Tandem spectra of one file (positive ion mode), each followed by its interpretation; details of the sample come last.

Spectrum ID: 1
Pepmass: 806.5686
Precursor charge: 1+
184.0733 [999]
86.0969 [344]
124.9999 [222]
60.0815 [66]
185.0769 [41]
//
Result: Assigned ions: 184.0733 C5H15NO4P+, 124.9999 C2H6O4P+, 86.0969 C5H12N+. Level 3: PC 38:6 | C46H80NO8P | [M+H]+. Retention 171 s.

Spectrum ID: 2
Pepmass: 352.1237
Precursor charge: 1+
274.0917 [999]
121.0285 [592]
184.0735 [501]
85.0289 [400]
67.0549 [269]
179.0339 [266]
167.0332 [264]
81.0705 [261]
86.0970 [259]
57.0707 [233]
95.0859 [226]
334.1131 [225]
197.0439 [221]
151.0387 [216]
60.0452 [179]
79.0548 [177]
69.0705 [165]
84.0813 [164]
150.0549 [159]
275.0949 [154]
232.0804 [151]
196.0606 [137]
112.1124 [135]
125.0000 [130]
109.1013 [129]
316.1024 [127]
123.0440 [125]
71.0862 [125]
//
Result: Assigned ions: 274.0917 C11H16NO7+, 121.0285 C7H5O2+, 85.0289 C4H5O2+. Precursor ion composition C13H22NO10+; no structure assigned. Retention 169 s.

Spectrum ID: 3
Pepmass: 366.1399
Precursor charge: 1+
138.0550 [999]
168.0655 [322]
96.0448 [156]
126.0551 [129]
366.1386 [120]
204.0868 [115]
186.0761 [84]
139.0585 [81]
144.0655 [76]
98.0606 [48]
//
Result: Main product ions: 168.0655 C8H10NO3+, 138.0550 C7H8NO2+, 126.0551 C6H8NO2+, 96.0448 C5H6NO+. [M+H-H2O]+ of C14H25NO11: Gal.beta.1-4GlcNAc, CC(=O)NC1C(O)OC(CO)C(OC2OC(CO)C(O)C(O)C2O)C1O, or an isomer much like it. Likely class: Organooxygen compounds. Retention 156 s.
Structure candidates for C14H25NO11 [M+H-H2O]+, most likely first: Gal.beta.1-4GlcNAc, CC(=O)NC1C(O)OC(CO)C(OC2OC(CO)C(O)C(O)C2O)C1O 0.32 | Glycan Lacto-N-biose, CC(=O)NC1C(O)OC(CO)C(O)C1OC1OC(CO)C(O)C(O)C1O 0.06 | not listed 0.62

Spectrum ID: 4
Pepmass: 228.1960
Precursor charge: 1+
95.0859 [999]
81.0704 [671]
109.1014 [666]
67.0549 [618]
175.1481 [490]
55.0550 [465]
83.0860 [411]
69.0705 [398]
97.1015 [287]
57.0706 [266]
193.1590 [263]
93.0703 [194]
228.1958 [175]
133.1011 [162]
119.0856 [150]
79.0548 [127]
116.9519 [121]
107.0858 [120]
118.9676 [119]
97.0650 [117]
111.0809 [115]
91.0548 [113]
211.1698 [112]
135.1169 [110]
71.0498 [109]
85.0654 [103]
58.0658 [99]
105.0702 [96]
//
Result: Fragment formulas: 175.1481 C13H19+, 109.1014 C8H13+, 95.0859 C7H11+, 81.0704 C6H9+, 67.0549 C5H7+, 55.0550 C4H7+. Composition C13H26NO2+; not identified further. Retention 166 s.

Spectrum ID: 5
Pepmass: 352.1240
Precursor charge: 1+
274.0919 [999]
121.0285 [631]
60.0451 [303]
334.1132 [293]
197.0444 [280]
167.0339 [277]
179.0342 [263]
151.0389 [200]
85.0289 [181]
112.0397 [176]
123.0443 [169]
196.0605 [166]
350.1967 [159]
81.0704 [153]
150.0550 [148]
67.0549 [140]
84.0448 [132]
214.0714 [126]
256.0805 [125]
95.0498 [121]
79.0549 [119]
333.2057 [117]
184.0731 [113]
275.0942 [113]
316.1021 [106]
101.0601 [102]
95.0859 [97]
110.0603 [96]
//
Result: Fragment formulas: 334.1132 C13H20NO9+, 274.0919 C11H16NO7+, 121.0285 C7H5O2+, 60.0451 C2H6NO+. Level 3: related to the [M+H]+ ion of Aceneuramic acid, CC(=O)NC(C(O)CC(=O)C(=O)O)C(O)C(O)C(O)CO, with +C2H2O (+42.0106 Da). 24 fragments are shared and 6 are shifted. Formula C13H21NO10, [M+H]+. The link is tentative. Retention 158 s.

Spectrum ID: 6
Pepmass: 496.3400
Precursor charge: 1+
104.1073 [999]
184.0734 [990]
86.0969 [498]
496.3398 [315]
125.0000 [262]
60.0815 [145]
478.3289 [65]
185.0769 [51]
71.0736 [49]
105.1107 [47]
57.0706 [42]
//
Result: Assigned ions: 184.0734 C5H15NO4P+, 104.1073 C5H14NO+, 86.0969 C5H12N+. Fragments are those of a lysophosphatidylcholine. Mass fits LPC 16:0, C24H50NO7P, as [M+H]+. Retention 171 s.

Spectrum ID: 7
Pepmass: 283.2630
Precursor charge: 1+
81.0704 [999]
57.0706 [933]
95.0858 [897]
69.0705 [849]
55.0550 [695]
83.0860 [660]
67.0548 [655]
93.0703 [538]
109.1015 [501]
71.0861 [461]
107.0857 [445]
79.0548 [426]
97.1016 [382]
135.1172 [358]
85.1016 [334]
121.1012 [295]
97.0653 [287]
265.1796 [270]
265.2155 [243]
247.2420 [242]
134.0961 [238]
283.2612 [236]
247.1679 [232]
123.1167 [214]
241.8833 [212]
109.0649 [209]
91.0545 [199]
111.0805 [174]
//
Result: Fragment formulas: 81.0704 C6H9+, 57.0706 C4H9+. [M+H]+ of C18H34O2. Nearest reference: FA 18:1; the fit is partial. Retention 172 s.

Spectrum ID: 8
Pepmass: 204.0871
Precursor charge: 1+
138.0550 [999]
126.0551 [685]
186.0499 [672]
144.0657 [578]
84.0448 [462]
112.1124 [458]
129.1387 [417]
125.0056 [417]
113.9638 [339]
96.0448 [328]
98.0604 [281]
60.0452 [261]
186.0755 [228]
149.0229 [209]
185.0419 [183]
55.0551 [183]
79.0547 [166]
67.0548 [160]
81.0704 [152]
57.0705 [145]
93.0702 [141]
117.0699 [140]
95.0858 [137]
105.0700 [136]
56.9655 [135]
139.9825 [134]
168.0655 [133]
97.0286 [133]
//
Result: Fragments: 144.0657 C6H10NO3+, 138.0550 C7H8NO2+, 126.0551 C6H8NO2+, 98.0604 C5H8NO+, 96.0448 C5H6NO+, 84.0448 C4H6NO+. Composition C8H14NO5+; not identified further. Retention 156 s.

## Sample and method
Organism: Mus musculus
Instrument: Q Exactive
Preparation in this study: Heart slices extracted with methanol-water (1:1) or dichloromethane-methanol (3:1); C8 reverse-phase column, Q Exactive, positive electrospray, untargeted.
This injection: latitude and longitude as deposited: 35.19 N, 97.44 W; method: C8 column, positive mode, Q Exactive; material: heart slices; extract: methanol-water (1:1)
Data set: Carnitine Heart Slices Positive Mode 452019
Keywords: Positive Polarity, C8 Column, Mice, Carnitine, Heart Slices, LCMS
